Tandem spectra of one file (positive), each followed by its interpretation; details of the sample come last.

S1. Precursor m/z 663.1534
185.042 | 3.7; 369.058 | 17.0 C17H14NaO8+
531.111 | 100.0 C23H24NaO13+; 663.150 | 24.8 C28H32NaO17+ precursor
Annotation: Ion C28H32NaO17+, likely [M+Na]+ of C28H32O17; structure open. Class: Flavonoids. Elutes at 234 s.

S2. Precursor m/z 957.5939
69.071 | 6.4 C5H9+; 115.076 | 19.2 C6H11O2+
141.091 | 7.1 C8H13O2+; 159.102 | 6.3 C8H15O3+
283.169 | 5.9 C19H23O2+; 299.164 | 11.5 C19H23O3+
301.180 | 100.0 C19H25O3+; 303.195 | 8.8 C19H27O3+
329.211 | 10.9 C21H29O3+; 407.257 | 13.0 C27H35O3+
425.268 | 18.6 C27H37O4+; 443.279 | 58.9 C27H39O5+
461.290 | 19.2 C27H41O6+; 479.300 | 35.9 C27H43O7+
Annotation: Composition C54H85O14+; not identified further. Class: Steroids and steroid derivatives. Elutes at 238 s.

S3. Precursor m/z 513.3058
85.065 | 22.4 C5H9O+; 113.060 | 21.4 C6H9O2+
141.091 | 40.6 C8H13O2+; 281.154 | 28.4 C19H21O2+
283.169 | 21.3; 309.185 | 19.9
341.210 | 28.7; 351.195 | 28.2
369.205 | 19.8; 405.243 | 23.3
423.253 | 80.4 C27H35O4+; 441.263 | 78.1 C27H37O5+
459.274 | 52.5 C27H39O6+; 513.306 | 100.0 C27H45O9+ precursor
Annotation: Ion C27H45O9+, likely [M+H]+ of C27H44O9; structure open. Elutes at 240 s.

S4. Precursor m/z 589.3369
69.071 | 7.5 C5H9+; 85.029 | 6.5 C4H5O2+
191.107 | 6.6 C12H15O2+; 197.132 | 5.9 C15H17+
201.164 | 14.8 C15H21+; 209.117 | 7.4 C12H17O3+
219.175 | 6.4 C15H23O+; 301.180 | 12.8 C19H25O3+
313.216 | 6.4 C21H29O2+; 335.200 | 7.6 C23H27O2+
353.211 | 53.3 C23H29O3+; 391.263 | 17.8 C27H35O2+
409.273 | 100.0 C27H37O3+; 427.284 | 97.1 C27H39O4+
Annotation: Composition C33H49O9+; not identified further. Elutes at 245 s.
Possible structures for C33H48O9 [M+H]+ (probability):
  CC1=C(CCC(C)COC2OC(CO)C(O)C(O)C2O)OC2CC3C4CCC5=CC(=O)CCC5(C)C4CC(=O)C3(C)C12, p=0.21
  other, p=0.79

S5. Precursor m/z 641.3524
81.070 | 7.3 C6H9+; 99.081 | 18.4 C6H11O+
199.112 | 10.8 C14H15O+; 281.154 | 19.5 C19H21O2+
299.164 | 12.5 C19H23O3+; 317.174 | 67.7 C19H25O4+
325.216 | 6.0; 327.196 | 7.7
389.246 | 6.6; 407.258 | 15.1
425.268 | 32.8; 443.279 | 100.0 C27H39O5+
461.289 | 34.2 C27H41O6+; 479.300 | 21.5 C27H43O7+
Annotation: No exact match. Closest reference: a known compound, CC(C)(CCC(O)C(C)(O)C1CCC2(O)C3=CC(=O)C4CC(O)C(O)CC4(C)C3CCC12C)OC1OC(CO)C(O)C(O)C1O ([M+H-H2O]+ 625.3582), shifted by +15.9949 (+O). That gives C33H53O12+. The link is tentative. Elutes at 247 s.

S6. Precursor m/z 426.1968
57.034 | 24.3 C3H5O+; 61.029 | 14.4 C2H5O2+
69.034 | 17.5 C4H5O+; 73.029 | 96.1 C3H5O2+
85.029 | 61.6 C4H5O2+; 97.029 | 67.5 C5H5O2+
115.039 | 100.0 C5H7O3+; 127.039 | 39.2 C6H7O3+
133.050 | 30.4 C5H9O4+; 144.065 | 17.4
145.049 | 67.4 C6H9O4+; 162.076 | 17.5
163.060 | 18.5 C6H11O5+; 180.087 | 18.1
Annotation: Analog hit: 3-Hexenylvicianoside | CCC=CCCOC1OC(COC2OCC(O)C(O)C2O)C(O)C(O)C1O | [M+NH4]+ | delta +13.9793 | +O -H2. Likely C17H28O11, observed as [M+NH4]+. Most simply CH2 oxidized to a carbonyl, position undetermined. The scaffold is a hypothesis. Elutes at 248 s.

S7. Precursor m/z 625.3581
81.070 | 7.6 C6H9+; 99.081 | 19.1 C6H11O+
125.096 | 5.3 C8H13O+; 143.107 | 6.0 C8H15O2+
283.169 | 8.6 C19H23O2+; 301.180 | 100.0 C19H25O3+
303.195 | 7.8 C19H27O3+; 329.211 | 11.1 C21H29O3+
353.211 | 6.7; 409.273 | 30.1
427.284 | 35.1 C27H39O4+; 445.295 | 11.2 C27H41O5+
463.234 | 4.4; 463.305 | 16.5 C27H43O6+
Annotation: [M+H-H2O]+ of C33H54O12; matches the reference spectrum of C1C(O)C(O)CC2C(=O)C=C3C(CCC4(C)C(C(C)(O)C(O)CCC(C)(C)OC5OC(CO)C(O)C(O)C5O)CCC34O)C12C. No standard was run, so an isomer is possible. Elutes at 248 s.

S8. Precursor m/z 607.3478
81.070 | 7.7 C6H9+; 99.081 | 22.9 C6H11O+
127.112 | 10.2 C8H15O+; 283.169 | 9.7 C19H23O2+
301.180 | 59.6 C19H25O3+; 313.216 | 9.1 C21H29O2+
317.212 | 9.1 C20H29O3+; 329.212 | 7.1 C21H29O3+
331.227 | 15.8 C21H31O3+; 353.211 | 6.3 C23H29O3+
371.221 | 27.3 C23H31O4+; 409.274 | 21.1 C27H37O3+
427.284 | 87.5 C27H39O4+; 445.295 | 100.0 C27H41O5+
Annotation: Composition C33H51O10+; not identified further. Class: Steroids and steroid derivatives. Elutes at 249 s.

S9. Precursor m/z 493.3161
71.050 | 8.4 C4H7O+; 83.086 | 22.9 C6H11+
129.091 | 28.4 C7H13O2+; 155.107 | 7.7 C9H15O2+
249.148 | 14.8 C15H21O3+; 283.169 | 6.9
299.164 | 10.5; 301.180 | 100.0 C19H25O3+
329.211 | 12.6 C21H29O3+; 399.253 | 10.0 C25H35O4+
421.274 | 6.8 C28H37O3+; 439.284 | 17.4 C28H39O4+
457.295 | 35.1 C28H41O5+; 475.306 | 11.6 C28H43O6+
Annotation: Composition C28H45O7+; not identified further. Class: Steroids and steroid derivatives. Elutes at 253 s.

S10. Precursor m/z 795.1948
317.084 | 18.2 C11H18NaO9+; 368.050 | 4.0
449.126 | 100.0 C16H26NaO13+; 795.194 | 70.0 C33H40NaO21+ precursor
Annotation: Ion C33H40NaO21+, likely [M+Na]+ of C33H40O21; structure open. Class: Flavonoids. Elutes at 255 s.

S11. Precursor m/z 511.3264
83.086 | 21.1; 127.075 | 24.9 C7H11O2+
155.107 | 21.6 C9H15O2+; 249.148 | 27.9 C15H21O3+
283.168 | 18.6; 301.179 | 19.8
303.195 | 18.5 C19H27O3+; 331.226 | 25.0 C21H31O3+
371.222 | 34.2; 399.253 | 56.8 C25H35O4+
421.272 | 19.5 C28H37O3+; 439.284 | 45.6 C28H39O4+
457.295 | 100.0 C28H41O5+; 475.307 | 24.6 C28H43O6+
Annotation: [M+H]+ of C28H46O8; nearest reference CC(CC(O)C(C)(O)C1CCC2(O)C3=CC(=O)C4CC(O)C(O)CC4(C)C3CCC12C)C(C)(O)CO, or a close isomer. The spectrum does not separate it from CC(CC(O)C(C)(O)C1CCC2(O)C3=C(CCC12C)C1(C)CC(O)C(O)CC1C(=O)C3)C(C)(O)CO. Compound class: Steroids and steroid derivatives. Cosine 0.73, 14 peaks. Elutes at 258 s.

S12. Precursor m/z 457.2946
127.075 | 14.4 C7H11O2+; 137.096 | 10.0 C9H13O+
283.169 | 9.5 C19H23O2+; 299.165 | 12.3 C19H23O3+
301.180 | 37.0 C19H25O3+; 329.211 | 16.7 C21H29O3+
353.210 | 10.7 C23H29O3+; 371.222 | 11.6 C23H31O4+
399.253 | 13.1 C25H35O4+; 409.273 | 9.8 C27H37O3+
421.273 | 18.3 C28H37O3+; 427.285 | 16.0 C27H39O4+
439.284 | 47.4 C28H39O4+; 457.295 | 100.0 C28H41O5+ precursor
Annotation: Composition C28H41O5+; not identified further. Co-elutes with S11, which gives this ion as a fragment: possibly formed in the source. Elutes at 258 s.

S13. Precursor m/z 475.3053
99.081 | 12.2 C6H11O+; 127.076 | 12.1 C7H11O2+
137.096 | 11.7 C9H13O+; 249.149 | 25.7 C15H21O3+
301.180 | 85.7 C19H25O3+; 309.137 | 13.1
329.211 | 17.8 C21H29O3+; 331.227 | 13.5 C21H31O3+
371.221 | 80.6 C23H31O4+; 399.250 | 21.7
427.283 | 29.6 C27H39O4+; 439.285 | 48.0 C28H39O4+
457.295 | 100.0 C28H41O5+; 475.306 | 41.9 C28H43O6+ precursor
Annotation: Composition C28H43O6+; not identified further. Class: Steroids and steroid derivatives. Possibly an in-source product of S11. Elutes at 258 s.

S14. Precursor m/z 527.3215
83.086 | 27.9 C6H11+; 127.075 | 24.5 C7H11O2+
137.096 | 36.3 C9H13O+; 155.107 | 44.2 C9H15O2+
281.154 | 31.7 C19H21O2+; 311.200 | 22.3
355.227 | 26.1; 397.235 | 24.6
419.258 | 20.8; 437.268 | 68.8 C28H37O4+
455.279 | 74.6 C28H39O5+; 473.289 | 50.1 C28H41O6+
491.302 | 21.3 C28H43O7+; 527.321 | 100.0 C28H47O9+ precursor
Annotation: Ion C28H47O9+, likely [M+H]+ of C28H46O9; structure open. Class: Steroids and steroid derivatives. Elutes at 258 s.

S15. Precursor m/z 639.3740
95.086 | 6.2 C7H11+; 113.096 | 14.1 C7H13O+
141.127 | 5.0; 283.169 | 8.1 C19H23O2+
299.165 | 8.9 C19H23O3+; 301.180 | 100.0 C19H25O3+
302.183 | 14.0; 303.187 | 12.5
329.210 | 12.8; 353.210 | 7.4
357.205 | 6.9; 423.290 | 13.4
441.299 | 45.0 C28H41O4+; 459.310 | 12.0 C28H43O5+
Annotation: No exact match. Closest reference: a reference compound, CC(C)(CCC(O)C(C)(O)C1CCC2(O)C3=CC(=O)C4CC(O)C(O)CC4(C)C3CCC12C)OC1OC(CO)C(O)C(O)C1O ([M+H-H2O]+ 625.3582), shifted by +14.0157 (+CH2). That gives C34H55O11+. Probably one more CH2 (methylated form or homolog); the site is not known. The link is tentative. Elutes at 259 s.

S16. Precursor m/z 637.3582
83.086 | 3.9; 111.081 | 8.5 C7H11O+
137.096 | 4.3 C9H13O+; 283.169 | 6.7 C19H23O2+
299.164 | 8.5 C19H23O3+; 301.180 | 100.0 C19H25O3+
311.200 | 3.5 C21H27O2+; 329.211 | 10.2 C21H29O3+
339.195 | 3.4 C22H27O3+; 357.206 | 5.8
421.274 | 7.5; 439.284 | 21.4 C28H39O4+
457.295 | 10.0 C28H41O5+
Annotation: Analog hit: a known compound | CC(C)(CCC(O)C(C)(O)C1CCC2(O)C3=CC(=O)C4CC(O)C(O)CC4(C)C3CCC12C)OC1OC(CO)C(O)C(O)C1O | [M+H-H2O]+ | delta +12.0000 | +C. Ion formula C34H53O11+. The link is tentative. Elutes at 260 s.

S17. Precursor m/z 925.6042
81.070 | 7.8 C6H9+; 99.081 | 18.5 C6H11O+
125.096 | 8.6 C8H13O+; 143.107 | 12.8 C8H15O2+
283.169 | 7.0 C19H23O2+; 299.163 | 4.5 C19H23O3+
301.180 | 100.0 C19H25O3+; 303.195 | 18.0 C19H27O3+
329.211 | 9.2 C21H29O3+; 353.211 | 8.3 C23H29O3+
409.273 | 37.4 C27H37O3+; 427.284 | 42.8 C27H39O4+
445.294 | 12.4 C27H41O5+; 463.305 | 42.9 C27H43O6+
Annotation: Composition C54H85O12+; not identified further. Elutes at 263 s.
Possible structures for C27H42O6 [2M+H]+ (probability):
  CC(C)(O)CCC(O)C(C)(O)C1CCC2C3=CC(=O)C4CC(O)C(O)CC4(C)C3=CCC21C, p=0.19
  shidasterone, CC1(C)CCC(C(C)(O)C2CCC3(O)C4=CC(=O)C5CC(O)C(O)CC5(C)C4CCC23C)O1, p=0.09
  CC(C)(O)CCC(O)C(C)(O)C1CCC2(O)C3=CC(=O)C4CC=C(O)CC4(C)C3CCC12C, p=0.07
  other, p=0.65

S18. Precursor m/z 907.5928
81.070 | 11.1 C6H9+; 99.081 | 32.6 C6H11O+
125.096 | 11.1 C8H13O+; 143.107 | 14.1 C8H15O2+
283.169 | 7.8 C19H23O2+; 301.180 | 100.0 C19H25O3+
303.195 | 22.2 C19H27O3+; 317.212 | 13.6 C20H29O3+
329.211 | 11.4 C21H29O3+; 353.211 | 9.6 C23H29O3+
409.273 | 40.4 C27H37O3+; 427.284 | 72.8 C27H39O4+
445.295 | 75.5 C27H41O5+; 463.305 | 39.7 C27H43O6+
Annotation: Composition C54H83O11+; not identified further. Another ion of the same compound would help confirm this. Elutes at 263 s.

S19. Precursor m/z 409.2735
69.071 | 7.5 C5H9+; 109.101 | 15.4 C8H13+
191.107 | 5.5 C12H15O2+; 201.163 | 6.2 C15H21+
209.117 | 3.2 C12H17O3+; 265.159 | 3.0 C19H21O+
283.169 | 4.2 C19H23O2+; 299.164 | 7.4 C19H23O3+
301.180 | 7.2 C19H25O3+; 335.200 | 4.8 C23H27O2+
353.211 | 10.0 C23H29O3+; 354.219 | 3.0 C23H30O3+•
391.262 | 8.7 C27H35O2+; 409.273 | 100.0 C27H37O3+ precursor
Annotation: Composition C27H37O3+; not identified further. May be an in-source fragment of S17. Elutes at 264 s.

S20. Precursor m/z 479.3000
99.081 | 13.5 C6H11O+; 125.096 | 10.5 C8H13O+
127.112 | 9.7 C8H15O+; 143.107 | 11.6 C8H15O2+
281.153 | 15.7; 299.165 | 11.7
317.174 | 47.5 C19H25O4+; 327.195 | 14.5
343.226 | 9.5; 407.257 | 19.8 C27H35O3+
425.268 | 47.6 C27H37O4+; 443.279 | 100.0 C27H39O5+
461.290 | 40.9 C27H41O6+; 479.300 | 77.9 C27H43O7+ precursor
Annotation: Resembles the [M+H]+ spectrum of Ecdysterone (CC(C)(O)CCC(O)C(C)(O)C1CCC2(O)C3=C(CCC12C)C1(C)CC(O)C(O)CC1C(=O)C3, m/z 481.3160); the precursor differs by -H2. Likely C27H42O7, observed as [M+H]+. The scaffold is a hypothesis. Elutes at 265 s.

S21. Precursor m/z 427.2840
69.071 | 37.0 C5H9+; 97.065 | 18.8 C6H9O+
127.112 | 13.6; 207.101 | 11.4
283.169 | 28.6 C19H23O2+; 301.180 | 32.5 C19H25O3+
313.215 | 13.4; 331.226 | 28.5 C21H31O3+
335.200 | 11.8; 353.211 | 30.3 C23H29O3+
371.220 | 12.9 C23H31O4+; 391.263 | 12.0 C27H35O2+
409.273 | 69.7 C27H37O3+; 427.284 | 100.0 C27H39O4+ precursor
Annotation: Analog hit: Ecdysterone | CC(C)(O)CCC(O)C(C)(O)C1CCC2(O)C3=C(CCC12C)C1(C)CC(O)C(O)CC1C(=O)C3 | [M+H-2H2O]+ | delta -18.0106 | -H2O. Ion formula C27H39O4+. The link is tentative. Co-elutes with S17, which gives this ion as a fragment: possibly formed in the source. Elutes at 266 s.

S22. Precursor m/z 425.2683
69.071 | 8.7 C5H9+; 189.091 | 15.6 C12H13O2+
201.163 | 10.8 C15H21+; 207.102 | 7.2 C12H15O3+
281.154 | 9.5 C19H21O2+; 299.164 | 5.9 C19H23O3+
307.205 | 16.9 C22H27O+; 311.200 | 10.9 C21H27O2+
333.184 | 10.7; 351.195 | 17.4 C23H27O3+
369.206 | 31.0 C23H29O4+; 389.247 | 22.2 C27H33O2+
407.258 | 29.2 C27H35O3+; 425.268 | 100.0 C27H37O4+ precursor
Annotation: Composition C27H37O4+; not identified further. Possibly formed in the source. Possibly an in-source product of S20. Elutes at 266 s.

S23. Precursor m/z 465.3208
81.070 | 7.6 C6H9+; 99.081 | 13.1 C6H11O+
125.096 | 10.5 C8H13O+; 165.127 | 42.1 C11H17O+
267.174 | 7.7; 285.185 | 12.8
287.200 | 11.7 C19H27O2+; 303.191 | 12.8
315.231 | 7.3 C21H31O2+; 355.227 | 91.0
393.278 | 10.3 C27H37O2+; 411.289 | 37.2 C27H39O3+
429.299 | 100.0 C27H41O4+; 447.310 | 13.5 C27H43O5+
Annotation: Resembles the [M+H]+ spectrum of Ecdysterone (CC(C)(O)CCC(O)C(C)(O)C1CCC2(O)C3=C(CCC12C)C1(C)CC(O)C(O)CC1C(=O)C3, m/z 481.3160); the precursor differs by -O. Formula C27H44O6, [M+H]+. Suggests one oxygen fewer (a deoxy form). Elutes at 267 s.

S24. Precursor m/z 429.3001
69.071 | 11.9 C5H9+; 99.081 | 11.2 C6H11O+
149.132 | 7.7 C11H17+; 263.164 | 19.6
267.174 | 17.5 C19H23O+; 285.185 | 96.3 C19H25O2+
297.220 | 8.4 C21H29O+; 313.216 | 11.2 C21H29O2+
315.232 | 24.1 C21H31O2+; 337.216 | 10.3
355.226 | 28.8 C23H31O3+; 393.278 | 28.2 C27H37O2+
411.289 | 100.0 C27H39O3+; 429.299 | 75.6 C27H41O4+ precursor
Annotation: Level 3: related to the [M+H-2H2O]+ ion of Ecdysterone, CC(C)(O)CCC(O)C(C)(O)C1CCC2(O)C3=C(CCC12C)C1(C)CC(O)C(O)CC1C(=O)C3, with -O (-15.9949 Da). Ion formula C27H41O4+. Treat the relationship as a lead only. Elutes at 273 s.

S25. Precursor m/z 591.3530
81.070 | 10.3 C6H9+; 85.029 | 4.5 C4H5O2+
99.081 | 28.4 C6H11O+; 267.175 | 6.9 C19H23O+
285.185 | 78.3 C19H25O2+; 301.180 | 5.0 C19H25O3+
313.216 | 12.5 C21H29O2+; 315.233 | 6.2 C21H31O2+
337.216 | 8.7 C23H29O2+; 355.226 | 19.9 C23H31O3+
393.279 | 35.5 C27H37O2+; 411.289 | 100.0 C27H39O3+
429.299 | 26.7 C27H41O4+; 447.237 | 4.7 C25H35O7+
Annotation: Composition C33H51O9+; not identified further. Class: Steroids and steroid derivatives. Elutes at 273 s.

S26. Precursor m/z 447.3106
81.071 | 15.9 C6H9+; 99.081 | 33.8 C6H11O+
109.102 | 24.3 C8H13+; 125.096 | 11.2 C8H13O+
143.107 | 15.8 C8H15O2+; 285.184 | 100.0 C19H25O2+
287.200 | 23.7 C19H27O2+; 301.180 | 19.0
313.216 | 18.3 C21H29O2+; 355.228 | 12.1
393.278 | 35.2 C27H37O2+; 411.289 | 69.0 C27H39O3+
429.299 | 57.2 C27H41O4+; 447.307 | 25.5 C27H43O5+ precursor
Annotation: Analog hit: 2-O-Acetyl-20-hydroxyecdysone | CC(=O)OC1CC2(C)C(CC1O)C(=O)C=C1C2CCC2(C)C(C(C)(O)C(O)CCC(C)(C)O)CCC12O | [M+H-H2O]+ | delta -58.0055 | -C2H2O2. That gives C27H43O5+. The link is tentative. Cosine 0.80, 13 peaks. Elutes at 274 s.

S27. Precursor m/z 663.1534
317.084 | 100.0 C11H18NaO9+; 368.050 | 7.5
369.058 | 17.9 C17H14NaO8+; 663.152 | 92.8 C28H32NaO17+ precursor
Annotation: Ion C28H32NaO17+, likely [M+Na]+ of C28H32O17; structure open. Class: Flavonoids. Elutes at 275 s.

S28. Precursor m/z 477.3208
95.086 | 16.5 C7H11+; 113.096 | 26.0 C7H13O+
139.112 | 10.0 C9H15O+; 157.122 | 10.4 C9H17O2+
283.169 | 11.0; 299.164 | 8.4
301.180 | 100.0 C19H25O3+; 303.195 | 7.7 C19H27O3+
329.211 | 11.2 C21H29O3+; 353.211 | 9.8
357.206 | 9.6; 423.292 | 12.7 C28H39O3+
441.304 | 14.1; 459.314 | 14.4
Annotation: Neutral formula C28H46O7 ([M+H-H2O]+); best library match Makisteron-A, SMILES CC(CC(O)C(C)(O)C1CCC2(O)C3=CC(=O)C4CC(O)C(O)CC4(C)C3CCC12C)C(C)(C)O. (Lipids and lipid-like molecules / Steroids and steroid derivatives). Elutes at 279 s.

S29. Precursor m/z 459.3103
95.086 | 8.2 C7H11+; 111.081 | 17.8 C7H11O+
113.096 | 15.0 C7H13O+; 179.143 | 21.4 C12H19O+
181.122 | 21.8 C11H17O2+; 219.138 | 8.5 C14H19O2+
301.180 | 39.6 C19H25O3+; 311.200 | 27.3 C21H27O2+
329.211 | 51.4 C21H29O3+; 347.221 | 34.3 C21H31O4+
357.206 | 23.5 C22H29O4+; 371.221 | 63.5 C23H31O4+
441.302 | 45.3 C28H41O4+; 459.311 | 100.0 C28H43O5+ precursor
Annotation: Composition C28H43O5+; not identified further. Class: Steroids and steroid derivatives. Elutes at 279 s.

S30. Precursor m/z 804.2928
97.029 | 25.5 C5H5O2+; 155.070 | 3.9
167.034 | 46.3 C8H7O4+; 175.039 | 4.6 C10H7O3+
179.071 | 4.6 C10H11O3+; 207.065 | 100.0 C11H11O4+
251.090 | 3.1; 275.091 | 21.4 C15H15O5+
303.085 | 7.1; 321.097 | 36.3 C16H17O7+
339.108 | 8.9 C16H19O8+
Annotation: Ion C35H50NO20+, likely [M+NH4]+ of C35H46O20; structure open. Elutes at 284 s.

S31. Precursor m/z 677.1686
229.068 | 2.3 C8H14NaO6+; 285.185 | 3.0 C19H25O2+
315.231 | 1.7; 317.084 | 49.4 C11H18NaO9+
355.226 | 2.5; 382.064 | 3.1
383.074 | 4.6 C18H16NaO8+; 393.278 | 2.9
411.289 | 15.5; 429.297 | 2.9
677.168 | 100.0 C29H34NaO17+ precursor
Annotation: Ion C29H34NaO17+, likely [M+Na]+ of C29H34O17; structure open. Elutes at 287 s.
Possible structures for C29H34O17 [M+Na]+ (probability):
  COc1cc(-c2cc(=O)c3c(O)c(OC)c(OC4OC(COC5OCC(O)C(O)C5O)C(O)C(O)C4O)cc3o2)cc(OC)c1O, p=0.13
  other, p=0.87

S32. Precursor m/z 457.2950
111.081 | 6.5 C7H11O+; 137.096 | 5.9 C9H13O+
177.127 | 16.6 C12H17O+; 231.138 | 6.7 C15H19O2+
249.148 | 6.8 C15H21O3+; 261.183 | 4.0
271.170 | 5.4 C18H23O2+; 293.191 | 4.5 C21H25O+
301.180 | 10.7 C19H25O3+; 311.200 | 14.4 C21H27O2+
329.211 | 22.8 C21H29O3+; 347.222 | 43.2 C21H31O4+
439.285 | 18.9 C28H39O4+; 457.295 | 100.0 C28H41O5+ precursor
Annotation: Composition C28H41O5+; not identified further. Elutes at 287 s.

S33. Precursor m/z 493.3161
111.081 | 7.4 C7H11O+; 137.096 | 19.3 C9H13O+
177.127 | 56.2 C12H17O+; 219.137 | 7.8 C14H19O2+
303.195 | 4.8 C19H27O3+; 329.210 | 5.3 C21H29O3+
331.081 | 8.6; 339.194 | 4.6
357.206 | 7.0; 361.092 | 20.0
421.274 | 4.8 C28H37O3+; 439.284 | 27.7 C28H39O4+
457.294 | 100.0 C28H41O5+; 475.306 | 11.0 C28H43O6+
Annotation: Composition C28H45O7+; not identified further. Elutes at 287 s.

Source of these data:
Sample origin: Atriplex canescens
Mass spectrometer: Orbitrap Fusion
Setting: botanical garden, adult live plants
Material: leaf
Study: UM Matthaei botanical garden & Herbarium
Tags: Plant peptides
